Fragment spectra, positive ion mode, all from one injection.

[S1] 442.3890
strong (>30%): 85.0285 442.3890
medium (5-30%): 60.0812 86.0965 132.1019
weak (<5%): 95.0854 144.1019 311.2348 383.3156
Level 3: CAR 19:0 | C26H51NO4 | [M+H]+. Eluted at 7.8 min.
Fragment ions: 442.3890 precursor; 383.3156 C23H43O4+ loss of C3H9N; 132.1019 C6H14NO2+; 86.0965 C5H12N+; 85.0285 C4H5O2+; 60.0812 C3H10N+

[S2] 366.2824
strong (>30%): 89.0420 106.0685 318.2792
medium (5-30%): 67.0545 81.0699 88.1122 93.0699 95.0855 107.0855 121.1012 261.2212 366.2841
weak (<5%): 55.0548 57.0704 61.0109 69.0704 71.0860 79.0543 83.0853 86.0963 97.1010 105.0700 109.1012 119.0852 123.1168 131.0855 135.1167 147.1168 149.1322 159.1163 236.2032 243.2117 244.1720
Ion formula probably C22H40NOS+. Confidence 0.52. Eluted at 7.8 min.
Fragment ions: 366.2841 precursor; 318.2792 C21H36NO+ loss of CH4S; 261.2212 C18H29O+ loss of C4H11NS; 121.1012 C9H13+; 109.1012 C8H13+; 107.0855 C8H11+; 106.0685 C4H12NS+; 95.0855 C7H11+; 93.0699 C7H9+; 89.0420 C4H9S+; 88.1122 C5H14N+; 81.0699 C6H9+; 67.0545 C5H7+; 61.0109 C2H5S+

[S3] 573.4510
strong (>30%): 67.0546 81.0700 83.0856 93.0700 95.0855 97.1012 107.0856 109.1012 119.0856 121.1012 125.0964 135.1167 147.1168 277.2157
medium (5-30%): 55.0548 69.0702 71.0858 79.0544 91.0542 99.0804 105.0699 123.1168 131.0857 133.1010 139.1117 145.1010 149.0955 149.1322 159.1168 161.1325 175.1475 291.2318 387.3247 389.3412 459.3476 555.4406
Ion formula probably C36H61O5+. Confidence 0.55. Eluted at 7.8 min.
Fragment ions: 555.4406 C36H59O4+ loss of H2O; 459.3476 C29H47O4+ loss of C7H14O; 389.3412 C26H45O2+ loss of C10H16O3; 387.3247 C26H43O2+ loss of C10H18O3; 291.2318 C19H31O2+; 277.2157 C18H29O2+; 175.1475 C13H19+; 161.1325 C12H17+; 159.1168 C12H15+; 149.1322 C11H17+; 149.0955 C10H13O+; 147.1168 C11H15+; 145.1010 C11H13+; 139.1117 C9H15O+; 135.1167 C10H15+; 133.1010 C10H13+; 131.0857 C10H11+; 125.0964 C8H13O+; 123.1168 C9H15+; 121.1012 C9H13+; 119.0856 C9H11+; 109.1012 C8H13+; 107.0856 C8H11+; 105.0699 C8H9+; 99.0804 C6H11O+; 97.1012 C7H13+; 95.0855 C7H11+; 93.0700 C7H9+; 91.0542 C7H7+; 83.0856 C6H11+; 81.0700 C6H9+; 79.0544 C6H7+; 71.0858 C5H11+; 69.0702 C5H9+; 67.0546 C5H7+; 55.0548 C4H7+

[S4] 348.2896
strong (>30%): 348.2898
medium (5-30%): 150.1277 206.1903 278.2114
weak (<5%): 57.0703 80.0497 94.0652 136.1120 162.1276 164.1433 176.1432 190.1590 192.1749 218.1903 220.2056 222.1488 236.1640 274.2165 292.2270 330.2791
Composition C22H38NO2+; not identified further. Confidence 1.00. Eluted at 7.9 min.
Fragment ions: 348.2898 precursor; 330.2791 C22H36NO+ loss of H2O; 292.2270 C18H30NO2+ loss of C4H8; 278.2114 C17H28NO2+ loss of C5H10; 274.2165 C18H28NO+ loss of C4H10O; 222.1488 C13H20NO2+ loss of C9H18; 220.2056 C15H26N+ loss of C7H12O2; 218.1903 C15H24N+ loss of C7H14O2; 206.1903 C14H24N+ loss of C8H14O2; 192.1749 C13H22N+ loss of C9H16O2; 176.1432 C12H18N+ loss of C10H20O2; 164.1433 C11H18N+ loss of C11H20O2; 162.1276 C11H16N+ loss of C11H22O2; 150.1277 C10H16N+ loss of C12H22O2; 136.1120 C9H14N+; 94.0652 C6H8N+; 80.0497 C5H6N+; 57.0703 C4H9+

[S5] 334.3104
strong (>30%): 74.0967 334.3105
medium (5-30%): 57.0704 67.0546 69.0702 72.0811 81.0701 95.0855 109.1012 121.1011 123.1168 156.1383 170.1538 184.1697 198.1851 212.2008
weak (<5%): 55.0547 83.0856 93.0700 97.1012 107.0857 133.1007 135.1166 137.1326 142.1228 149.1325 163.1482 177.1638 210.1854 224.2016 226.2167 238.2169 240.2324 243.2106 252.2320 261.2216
Composition C22H40NO+; not identified further. Confidence 1.00. Eluted at 8.0 min.
Fragment ions: 334.3105 precursor; 240.2324 C15H30NO+ loss of C7H10; 226.2167 C14H28NO+ loss of C8H12; 212.2008 C13H26NO+ loss of C9H14; 198.1851 C12H24NO+ loss of C10H16; 184.1697 C11H22NO+ loss of C11H18; 170.1538 C10H20NO+ loss of C12H20; 156.1383 C9H18NO+ loss of C13H22; 142.1228 C8H16NO+ loss of C14H24; 137.1326 C10H17+ loss of C12H23NO; 123.1168 C9H15+; 121.1011 C9H13+; 109.1012 C8H13+; 95.0855 C7H11+; 81.0701 C6H9+; 74.0967 C4H12N+; 72.0811 C4H10N+; 69.0702 C5H9+; 67.0546 C5H7+; 57.0704 C4H9+

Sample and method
Source given for the study: environmental samples
Instrument: Q Exactive
This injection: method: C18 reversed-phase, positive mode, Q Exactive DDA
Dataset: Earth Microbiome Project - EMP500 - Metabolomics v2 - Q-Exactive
